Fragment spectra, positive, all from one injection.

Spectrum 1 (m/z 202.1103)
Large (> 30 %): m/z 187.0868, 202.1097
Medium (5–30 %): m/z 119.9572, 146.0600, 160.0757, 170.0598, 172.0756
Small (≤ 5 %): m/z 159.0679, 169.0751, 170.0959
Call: Unknown. Collision energy 27.5.

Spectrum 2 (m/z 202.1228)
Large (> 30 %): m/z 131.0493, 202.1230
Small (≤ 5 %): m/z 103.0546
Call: Composition C13H16NO+; not identified further. Confidence 1.00. Collision energy 27.5.
Annotated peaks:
  m/z 103.0546 C8H7+
  m/z 131.0493 C9H7O+
  m/z 202.1230 precursor
Candidates, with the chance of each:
  N-(3-hydroxybutyl)-3-phenylprop-2-enamide, CC(O)CCNC(=O)C=Cc1ccccc1 as [M+H-H2O]+, p=10%
  CC(C)(N)COC(=O)C=Cc1ccccc1 as [M+H-H2O]+ (in silico), p=6%
  N-(2-hydroxybutyl)-3-phenylprop-2-enamide, CCC(O)CNC(=O)C=Cc1ccccc1 as [M+H-H2O]+, p=4%
  N-but-3-enyl-3-phenylprop-2-enamide, C=CCCNC(=O)C=Cc1ccccc1 as [M+H]+, p=4%
  none of these, p=76%

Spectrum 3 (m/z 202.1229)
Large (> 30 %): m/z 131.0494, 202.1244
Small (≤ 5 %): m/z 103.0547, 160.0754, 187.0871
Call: Composition C13H16NO+; not identified further. Confidence 1.00. Collision energy 27.5.
Annotated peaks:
  m/z 103.0547 C8H7+
  m/z 131.0494 C9H7O+
  m/z 202.1244 precursor
Candidates, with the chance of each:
  N-(3-hydroxybutyl)-3-phenylprop-2-enamide, CC(O)CCNC(=O)C=Cc1ccccc1 as [M+H-H2O]+, p=10%
  CC(C)(N)COC(=O)C=Cc1ccccc1 as [M+H-H2O]+ (in silico), p=6%
  N-(2-hydroxybutyl)-3-phenylprop-2-enamide, CCC(O)CNC(=O)C=Cc1ccccc1 as [M+H-H2O]+, p=4%
  N-but-3-enyl-3-phenylprop-2-enamide, C=CCCNC(=O)C=Cc1ccccc1 as [M+H]+, p=4%
  none of these, p=76%

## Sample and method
Study organism: Selaginella moellendorffii
Acquired on: Q Exactive
Dataset: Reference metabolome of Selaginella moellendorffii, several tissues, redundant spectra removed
